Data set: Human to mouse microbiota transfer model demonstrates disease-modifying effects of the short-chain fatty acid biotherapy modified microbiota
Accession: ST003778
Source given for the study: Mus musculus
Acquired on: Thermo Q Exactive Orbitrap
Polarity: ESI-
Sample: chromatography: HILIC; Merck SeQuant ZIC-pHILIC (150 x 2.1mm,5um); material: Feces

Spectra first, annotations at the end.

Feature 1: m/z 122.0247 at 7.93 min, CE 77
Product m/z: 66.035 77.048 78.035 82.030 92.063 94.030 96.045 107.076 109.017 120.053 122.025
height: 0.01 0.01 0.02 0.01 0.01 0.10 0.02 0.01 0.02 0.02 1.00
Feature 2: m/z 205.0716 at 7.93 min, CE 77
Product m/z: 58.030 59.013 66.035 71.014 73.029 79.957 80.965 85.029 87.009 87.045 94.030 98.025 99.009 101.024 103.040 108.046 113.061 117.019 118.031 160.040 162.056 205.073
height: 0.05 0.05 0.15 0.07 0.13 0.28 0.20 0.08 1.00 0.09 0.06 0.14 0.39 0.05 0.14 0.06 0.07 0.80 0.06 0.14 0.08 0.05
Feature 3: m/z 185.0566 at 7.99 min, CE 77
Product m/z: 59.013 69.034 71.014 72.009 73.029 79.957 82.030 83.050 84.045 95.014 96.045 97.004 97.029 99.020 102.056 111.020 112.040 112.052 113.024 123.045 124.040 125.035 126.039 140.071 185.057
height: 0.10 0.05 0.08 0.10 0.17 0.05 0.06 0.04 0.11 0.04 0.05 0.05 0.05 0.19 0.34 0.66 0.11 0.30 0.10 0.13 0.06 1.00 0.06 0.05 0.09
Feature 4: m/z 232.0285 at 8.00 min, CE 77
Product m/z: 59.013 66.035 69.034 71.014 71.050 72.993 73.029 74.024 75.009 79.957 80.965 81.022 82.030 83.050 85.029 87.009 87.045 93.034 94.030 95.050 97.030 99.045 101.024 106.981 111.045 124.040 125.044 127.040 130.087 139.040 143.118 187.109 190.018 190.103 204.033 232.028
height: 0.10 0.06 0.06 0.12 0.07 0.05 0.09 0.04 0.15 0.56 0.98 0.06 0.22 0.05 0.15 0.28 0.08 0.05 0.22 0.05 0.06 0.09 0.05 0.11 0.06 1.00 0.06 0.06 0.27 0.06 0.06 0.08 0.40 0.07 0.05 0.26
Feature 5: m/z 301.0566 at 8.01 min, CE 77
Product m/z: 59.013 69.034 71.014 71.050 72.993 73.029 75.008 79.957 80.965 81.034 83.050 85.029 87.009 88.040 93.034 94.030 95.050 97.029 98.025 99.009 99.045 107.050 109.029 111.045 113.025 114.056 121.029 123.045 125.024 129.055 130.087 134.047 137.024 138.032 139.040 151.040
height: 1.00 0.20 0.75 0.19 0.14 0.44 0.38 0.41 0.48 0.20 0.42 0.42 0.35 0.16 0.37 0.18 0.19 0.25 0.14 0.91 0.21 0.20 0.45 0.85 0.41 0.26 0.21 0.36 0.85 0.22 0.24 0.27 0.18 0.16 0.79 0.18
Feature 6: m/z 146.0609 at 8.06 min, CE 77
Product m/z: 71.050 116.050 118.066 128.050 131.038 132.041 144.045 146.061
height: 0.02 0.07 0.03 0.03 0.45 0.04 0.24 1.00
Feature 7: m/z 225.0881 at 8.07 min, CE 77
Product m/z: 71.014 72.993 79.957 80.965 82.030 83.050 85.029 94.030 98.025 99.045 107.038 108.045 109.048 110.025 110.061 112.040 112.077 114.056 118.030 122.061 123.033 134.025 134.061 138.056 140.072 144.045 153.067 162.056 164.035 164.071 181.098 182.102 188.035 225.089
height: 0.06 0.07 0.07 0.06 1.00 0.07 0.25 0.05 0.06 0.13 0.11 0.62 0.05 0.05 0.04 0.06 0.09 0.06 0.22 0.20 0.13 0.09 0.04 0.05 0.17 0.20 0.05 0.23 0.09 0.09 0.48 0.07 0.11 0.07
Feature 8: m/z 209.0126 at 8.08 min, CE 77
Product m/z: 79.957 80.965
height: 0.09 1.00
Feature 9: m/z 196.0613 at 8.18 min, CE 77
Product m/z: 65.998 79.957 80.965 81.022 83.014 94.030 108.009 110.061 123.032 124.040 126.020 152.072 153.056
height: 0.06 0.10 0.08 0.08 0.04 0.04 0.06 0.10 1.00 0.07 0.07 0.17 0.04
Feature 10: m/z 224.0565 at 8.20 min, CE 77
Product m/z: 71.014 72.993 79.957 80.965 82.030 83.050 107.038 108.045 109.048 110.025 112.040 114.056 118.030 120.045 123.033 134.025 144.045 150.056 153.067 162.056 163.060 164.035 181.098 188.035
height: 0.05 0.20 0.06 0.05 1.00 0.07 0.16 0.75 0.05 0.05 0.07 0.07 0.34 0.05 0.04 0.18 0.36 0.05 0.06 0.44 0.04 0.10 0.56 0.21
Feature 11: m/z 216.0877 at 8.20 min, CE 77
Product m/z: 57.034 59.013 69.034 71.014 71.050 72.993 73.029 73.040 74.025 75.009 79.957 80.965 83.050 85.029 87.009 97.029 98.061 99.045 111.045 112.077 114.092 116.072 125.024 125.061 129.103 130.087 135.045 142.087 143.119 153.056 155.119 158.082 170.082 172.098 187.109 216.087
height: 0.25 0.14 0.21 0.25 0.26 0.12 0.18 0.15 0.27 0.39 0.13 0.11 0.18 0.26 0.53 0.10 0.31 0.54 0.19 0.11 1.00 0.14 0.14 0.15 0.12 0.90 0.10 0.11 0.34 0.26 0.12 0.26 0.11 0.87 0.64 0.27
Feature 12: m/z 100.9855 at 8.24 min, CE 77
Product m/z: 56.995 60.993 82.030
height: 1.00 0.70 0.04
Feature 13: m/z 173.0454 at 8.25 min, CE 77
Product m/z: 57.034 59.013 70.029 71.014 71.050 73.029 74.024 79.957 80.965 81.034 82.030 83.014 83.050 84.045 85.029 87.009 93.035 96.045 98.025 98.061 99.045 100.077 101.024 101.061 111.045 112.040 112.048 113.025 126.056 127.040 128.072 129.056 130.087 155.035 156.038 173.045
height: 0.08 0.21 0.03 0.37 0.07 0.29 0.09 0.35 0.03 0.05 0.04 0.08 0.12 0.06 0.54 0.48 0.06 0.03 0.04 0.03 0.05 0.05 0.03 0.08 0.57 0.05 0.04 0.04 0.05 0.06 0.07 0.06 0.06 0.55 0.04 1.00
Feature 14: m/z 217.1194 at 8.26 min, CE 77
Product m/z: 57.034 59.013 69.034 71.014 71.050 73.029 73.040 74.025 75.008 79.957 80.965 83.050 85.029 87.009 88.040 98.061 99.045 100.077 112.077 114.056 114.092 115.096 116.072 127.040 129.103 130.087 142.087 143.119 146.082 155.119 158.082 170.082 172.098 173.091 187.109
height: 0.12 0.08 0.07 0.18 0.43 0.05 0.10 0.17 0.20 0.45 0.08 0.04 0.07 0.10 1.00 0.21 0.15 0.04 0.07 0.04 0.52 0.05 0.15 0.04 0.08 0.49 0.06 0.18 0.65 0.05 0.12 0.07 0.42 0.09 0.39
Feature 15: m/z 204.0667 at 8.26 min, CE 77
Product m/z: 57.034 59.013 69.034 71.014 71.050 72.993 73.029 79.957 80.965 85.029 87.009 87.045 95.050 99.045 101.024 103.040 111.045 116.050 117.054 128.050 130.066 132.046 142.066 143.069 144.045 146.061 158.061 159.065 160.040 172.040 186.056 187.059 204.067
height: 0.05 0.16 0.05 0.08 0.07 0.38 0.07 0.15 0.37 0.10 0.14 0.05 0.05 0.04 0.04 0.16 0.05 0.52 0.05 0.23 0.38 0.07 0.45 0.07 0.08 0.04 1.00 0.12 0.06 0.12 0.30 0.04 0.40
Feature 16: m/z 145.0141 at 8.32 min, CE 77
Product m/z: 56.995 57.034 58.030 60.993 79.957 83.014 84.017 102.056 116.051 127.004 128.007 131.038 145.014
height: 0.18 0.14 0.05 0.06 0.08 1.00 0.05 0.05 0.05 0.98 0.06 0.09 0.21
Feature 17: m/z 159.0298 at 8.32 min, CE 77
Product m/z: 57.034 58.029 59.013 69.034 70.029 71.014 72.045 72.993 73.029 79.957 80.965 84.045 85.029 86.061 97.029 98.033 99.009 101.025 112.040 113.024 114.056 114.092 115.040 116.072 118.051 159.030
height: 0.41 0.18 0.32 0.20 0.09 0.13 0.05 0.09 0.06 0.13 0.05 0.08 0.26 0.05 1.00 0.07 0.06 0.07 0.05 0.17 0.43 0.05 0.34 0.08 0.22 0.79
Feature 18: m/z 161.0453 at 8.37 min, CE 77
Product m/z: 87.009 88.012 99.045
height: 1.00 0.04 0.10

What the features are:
1 (122.0247): Likely formula C6H5NO2 ([M-H]-, ion C6H4NO2-).
Candidates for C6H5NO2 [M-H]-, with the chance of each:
Isonicotinic acid, O=C(O)c1ccncc1 24%
nicotinic acid, O=C(O)c1cccnc1 10%
1,4-dihydrofuro[3,4-b]pyrrol-6-one, O=C1OCc2cc[nH]c21 10%
2-hydroxy-4-iminocyclohexa-2,5-dien-1-one, N=C1C=CC(=O)C(O)=C1 6%
1H-pyrrole-2,5-dicarbaldehyde, O=Cc1ccc(C=O)[nH]1 5%
none of these 45%
Fragment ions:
m/z 122.025 precursor
m/z 109.017 C5H3NO2-•
m/z 94.030 C5H4NO- (CO lost)
m/z 78.035 C5H4N- (CO2 lost)
m/z 66.035 C4H4N- (C2O2 lost)
2 (205.0716): The ion is C8H13O6-.
Fragment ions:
m/z 205.073 precursor
m/z 117.019 C4H5O4- (C4H8O2 lost)
m/z 113.061 C6H9O2- (C2H4O4 lost)
m/z 103.040 C4H7O3-
m/z 101.024 C4H5O3-
m/z 99.009 C4H3O3-
m/z 87.045 C4H7O2-
m/z 87.009 C3H3O3-
m/z 85.029 C4H5O2-
m/z 73.029 C3H5O2-
m/z 71.014 C3H3O2-
m/z 59.013 C2H3O2-
3 (185.0566): The ion is C7H9N2O4-.
Fragment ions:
m/z 185.057 precursor
m/z 125.035 C5H5N2O2- (C2H4O2 lost)
m/z 124.040 C6H6NO2- (CH3NO2 lost)
m/z 113.024 C5H5O3- (C2H4N2O lost)
m/z 112.040 C5H6NO2- (C2H3NO2 lost)
m/z 111.020 C4H3N2O2- (C3H6O2 lost)
m/z 102.056 C4H8NO2- (C3HNO2 lost)
m/z 99.020 C3H3N2O2- (C4H6O2 lost)
m/z 97.029 C5H5O2- (C2H4N2O2 lost)
m/z 97.004 C3HN2O2- (C4H8O2 lost)
m/z 96.045 C5H6NO- (C2H3NO3 lost)
m/z 95.014 C5H3O2- (C2H6N2O2 lost)
m/z 84.045 C4H6NO-
m/z 83.050 C5H7O-
m/z 82.030 C4H4NO-
m/z 73.029 C3H5O2-
m/z 72.009 C2H2NO2-
m/z 71.014 C3H3O2-
m/z 69.034 C4H5O-
m/z 59.013 C2H3O2-
4 (232.0285): Tentative composition C8H10NO5S-.
Fragment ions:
m/z 232.028 precursor
m/z 204.033 C7H10NO4S- (CO lost)
m/z 190.018 C6H8NO4S- (C2H2O lost)
m/z 139.040 C7H7O3- (CH3NO2S lost)
m/z 127.040 C6H7O3-
m/z 124.040 C6H6NO2-
m/z 111.045 C6H7O2-
m/z 106.981 C2H3O3S-
m/z 101.024 C4H5O3-
m/z 99.045 C5H7O2-
m/z 97.030 C5H5O2-
m/z 95.050 C6H7O-
m/z 94.030 C5H4NO-
m/z 93.034 C6H5O-
m/z 87.045 C4H7O2-
m/z 87.009 C3H3O3-
m/z 85.029 C4H5O2-
m/z 83.050 C5H7O-
m/z 82.030 C4H4NO-
m/z 80.965 HO3S-
m/z 75.009 C2H3O3-
m/z 74.024 C2H4NO2-
m/z 73.029 C3H5O2-
m/z 72.993 C2HO3-
m/z 71.050 C4H7O-
m/z 71.014 C3H3O2-
m/z 69.034 C4H5O-
m/z 66.035 C4H4N-
m/z 59.013 C2H3O2-
5 (301.0566): Level 4: C12H13O9-.
Fragment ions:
m/z 151.040 C8H7O3-
m/z 139.040 C7H7O3-
m/z 138.032 C7H6O3-•
m/z 137.024 C7H5O3-
m/z 129.055 C6H9O3-
m/z 125.024 C6H5O3-
m/z 123.045 C7H7O2-
m/z 121.029 C7H5O2-
m/z 113.025 C5H5O3-
m/z 111.045 C6H7O2-
m/z 109.029 C6H5O2-
m/z 107.050 C7H7O-
m/z 99.045 C5H7O2-
m/z 99.009 C4H3O3-
m/z 97.029 C5H5O2-
m/z 95.050 C6H7O-
m/z 93.034 C6H5O-
m/z 87.009 C3H3O3-
m/z 85.029 C4H5O2-
m/z 83.050 C5H7O-
m/z 81.034 C5H5O-
m/z 75.008 C2H3O3-
m/z 73.029 C3H5O2-
m/z 72.993 C2HO3-
m/z 71.050 C4H7O-
m/z 71.014 C3H3O2-
m/z 69.034 C4H5O-
m/z 59.013 C2H3O2-
6 (146.0609): The ion is C9H8NO-.
Fragment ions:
m/z 146.061 precursor
m/z 131.038 C8H5NO-•
m/z 128.050 C9H6N- (H2O lost)
m/z 118.066 C8H8N- (CO lost)
m/z 116.050 C8H6N- (CH2O lost)
7 (225.0881): The ion is C10H13N2O4-. Likely class: Carboxylic acids and derivatives.
Fragment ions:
m/z 225.089 precursor
m/z 181.098 C9H13N2O2- (CO2 lost)
m/z 164.071 C9H10NO2- (CH3NO2 lost)
m/z 164.035 C8H6NO3- (C2H7NO lost)
m/z 162.056 C9H8NO2- (CH5NO2 lost)
m/z 153.067 C7H9N2O2- (C3H4O2 lost)
m/z 144.045 C9H6NO- (CH7NO3 lost)
m/z 140.072 C7H10NO2- (C3H3NO2 lost)
m/z 138.056 C7H8NO2- (C3H5NO2 lost)
m/z 134.061 C8H8NO- (C2H5NO3 lost)
m/z 134.025 C7H4NO2- (C3H9NO2 lost)
m/z 123.033 C6H5NO2-•
m/z 122.061 C7H8NO-
m/z 118.030 C7H4NO-
m/z 114.056 C5H8NO2-
m/z 112.077 C6H10NO-
m/z 112.040 C5H6NO2-
m/z 110.061 C6H8NO-
m/z 110.025 C5H4NO2-
m/z 108.045 C6H6NO-
m/z 107.038 C6H5NO-•
m/z 99.045 C5H7O2-
m/z 98.025 C4H4NO2-
m/z 94.030 C5H4NO-
m/z 85.029 C4H5O2-
m/z 83.050 C5H7O-
m/z 82.030 C4H4NO-
m/z 72.993 C2HO3-
m/z 71.014 C3H3O2-
8 (209.0126): Likely formula C6H10O6S ([M-H]-, ion C6H9O6S-).
Fragment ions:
m/z 80.965 HO3S-
9 (196.0613): Likely formula C9H11NO4 ([M-H]-, ion C9H10NO4-).
Fragment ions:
m/z 153.056 C8H9O3- (HNCO lost)
m/z 152.072 C8H10NO2- (CO2 lost)
m/z 126.020 C5H4NO3- (C4H6O lost)
m/z 124.040 C6H6NO2- (C3H4O2 lost)
m/z 123.032 C6H5NO2-•
m/z 110.061 C6H8NO- (C3H2O3 lost)
m/z 94.030 C5H4NO-
m/z 83.014 C4H3O2-
m/z 65.998 C3NO-
10 (224.0565): Likely formula C10H11NO5 ([M-H]-, ion C10H10NO5-).
Candidates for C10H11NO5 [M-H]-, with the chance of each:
O=C(O)CC(O)C(=O)Nc1ccccc1O (in silico) 16%
none of these 84%
Fragment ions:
m/z 188.035 C10H6NO3- (2 H2O lost)
m/z 164.035 C8H6NO3- (C2H4O2 lost)
m/z 162.056 C9H8NO2- (CH2O3 lost)
m/z 150.056 C8H8NO2- (C2H2O3 lost)
m/z 144.045 C9H6NO- (CH4O4 lost)
m/z 134.025 C7H4NO2- (C3H6O3 lost)
m/z 120.045 C7H6NO-
m/z 118.030 C7H4NO-
m/z 112.040 C5H6NO2-
m/z 110.025 C5H4NO2-
m/z 108.045 C6H6NO-
m/z 107.038 C6H5NO-•
m/z 83.050 C5H7O-
m/z 82.030 C4H4NO-
m/z 72.993 C2HO3-
m/z 71.014 C3H3O2-
11 (216.0877): The ion is C9H14NO5-. Likely class: Carboxylic acids and derivatives.
Fragment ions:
m/z 216.087 precursor
m/z 172.098 C8H14NO3- (CO2 lost)
m/z 170.082 C8H12NO3- (CH2O2 lost)
m/z 158.082 C7H12NO3- (C2H2O2 lost)
m/z 153.056 C8H9O3- (CH5NO2 lost)
m/z 142.087 C7H12NO2- (C2H2O3 lost)
m/z 135.045 C8H7O2- (CH7NO3 lost)
m/z 130.087 C6H12NO2- (C3H2O3 lost)
m/z 125.061 C7H9O2- (C2H5NO3 lost)
m/z 125.024 C6H5O3- (C3H9NO2 lost)
m/z 116.072 C5H10NO2-
m/z 114.092 C6H12NO-
m/z 112.077 C6H10NO-
m/z 111.045 C6H7O2-
m/z 99.045 C5H7O2-
m/z 98.061 C5H8NO-
m/z 97.029 C5H5O2-
m/z 87.009 C3H3O3-
m/z 85.029 C4H5O2-
m/z 83.050 C5H7O-
m/z 75.009 C2H3O3-
m/z 74.025 C2H4NO2-
m/z 73.029 C3H5O2-
m/z 72.993 C2HO3-
m/z 71.050 C4H7O-
m/z 71.014 C3H3O2-
m/z 69.034 C4H5O-
m/z 59.013 C2H3O2-
m/z 57.034 C3H5O-
12 (100.9855): Unknown.
13 (173.0454): The ion is C7H9O5-.
Fragment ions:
m/z 173.045 precursor
m/z 155.035 C7H7O4- (H2O lost)
m/z 129.056 C6H9O3- (CO2 lost)
m/z 127.040 C6H7O3- (CH2O2 lost)
m/z 113.025 C5H5O3- (C2H4O2 lost)
m/z 111.045 C6H7O2- (CH2O3 lost)
m/z 101.061 C5H9O2- (C2O3 lost)
m/z 101.024 C4H5O3- (C3H4O2 lost)
m/z 99.045 C5H7O2- (C2H2O3 lost)
m/z 93.035 C6H5O- (CH4O4 lost)
m/z 87.009 C3H3O3- (C4H6O2 lost)
m/z 85.029 C4H5O2- (C3H4O3 lost)
m/z 83.050 C5H7O- (C2H2O4 lost)
m/z 83.014 C4H3O2- (C3H6O3 lost)
m/z 81.034 C5H5O- (C2H4O4 lost)
m/z 73.029 C3H5O2-
m/z 71.050 C4H7O-
m/z 71.014 C3H3O2-
m/z 59.013 C2H3O2-
m/z 57.034 C3H5O-
14 (217.1194): The ion is C9H17N2O4-. Likely class: Carboxylic acids and derivatives.
Fragment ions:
m/z 187.109 C8H15N2O3- (CH2O lost)
m/z 172.098 C8H14NO3- (CH3NO lost)
m/z 170.082 C8H12NO3- (CH5NO lost)
m/z 158.082 C7H12NO3- (C2H5NO lost)
m/z 155.119 C8H15N2O- (CH2O3 lost)
m/z 146.082 C6H12NO3- (C3H5NO lost)
m/z 143.119 C7H15N2O- (C2H2O3 lost)
m/z 142.087 C7H12NO2- (C2H5NO2 lost)
m/z 130.087 C6H12NO2- (C3H5NO2 lost)
m/z 129.103 C6H13N2O- (C3H4O3 lost)
m/z 127.040 C6H7O3- (C3H10N2O lost)
m/z 116.072 C5H10NO2-
m/z 114.092 C6H12NO-
m/z 114.056 C5H8NO2-
m/z 112.077 C6H10NO-
m/z 100.077 C5H10NO-
m/z 99.045 C5H7O2-
m/z 98.061 C5H8NO-
m/z 88.040 C3H6NO2-
m/z 87.009 C3H3O3-
m/z 85.029 C4H5O2-
m/z 83.050 C5H7O-
m/z 75.008 C2H3O3-
m/z 74.025 C2H4NO2-
m/z 73.040 C2H5N2O-
m/z 73.029 C3H5O2-
m/z 71.050 C4H7O-
m/z 71.014 C3H3O2-
m/z 69.034 C4H5O-
m/z 59.013 C2H3O2-
m/z 57.034 C3H5O-
15 (204.0667): [M-H]- of C11H11NO3. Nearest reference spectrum Indolelactic acid, O=C(O)C(O)Cc1c[nH]c2ccccc12; the fit is partial, so an isomer is as likely. Compound class: Indoles and derivatives.
Fragment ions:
m/z 204.067 precursor
m/z 186.056 C11H8NO2- (H2O lost)
m/z 172.040 C10H6NO2- (CH4O lost)
m/z 158.061 C10H8NO- (CH2O2 lost)
m/z 144.045 C9H6NO- (C2H4O2 lost)
m/z 142.066 C10H8N- (CH2O3 lost)
m/z 132.046 C8H6NO- (C3H4O2 lost)
m/z 130.066 C9H8N- (C2H2O3 lost)
m/z 128.050 C9H6N- (C2H4O3 lost)
m/z 116.050 C8H6N- (C3H4O3 lost)
m/z 72.993 C2HO3-
16 (145.0141): Likely formula C5H6O5 ([M-H]-, ion C5H5O5-).
Candidates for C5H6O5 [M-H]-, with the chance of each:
Acetonedicarboxylic acid, O=C(O)CC(=O)CC(=O)O 24%
Dehydro-arabinono-1,4-lactone, O=C1OC(CO)C(O)=C1O 14%
none of these 62%
Fragment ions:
m/z 145.014 precursor
m/z 127.004 C5H3O4- (H2O lost)
m/z 83.014 C4H3O2- (CH2O3 lost)
m/z 60.993 CHO3- (C4H4O2 lost)
m/z 57.034 C3H5O- (C2O4 lost)
17 (159.0298): The ion is C6H7O5-.
Fragment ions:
m/z 159.030 precursor
m/z 115.040 C5H7O3- (CO2 lost)
m/z 113.024 C5H5O3- (CH2O2 lost)
m/z 101.025 C4H5O3- (C2H2O2 lost)
m/z 99.009 C4H3O3- (C2H4O2 lost)
m/z 97.029 C5H5O2- (CH2O3 lost)
m/z 85.029 C4H5O2- (C2H2O3 lost)
m/z 73.029 C3H5O2- (C3H2O3 lost)
m/z 72.993 C2HO3- (C4H6O2 lost)
m/z 71.014 C3H3O2- (C3H4O3 lost)
m/z 69.034 C4H5O- (C2H2O4 lost)
m/z 59.013 C2H3O2-
m/z 57.034 C3H5O-
18 (161.0453): The ion is C6H9O5-.
Fragment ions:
m/z 99.045 C5H7O2- (CH2O3 lost)
m/z 87.009 C3H3O3- (C3H6O2 lost)
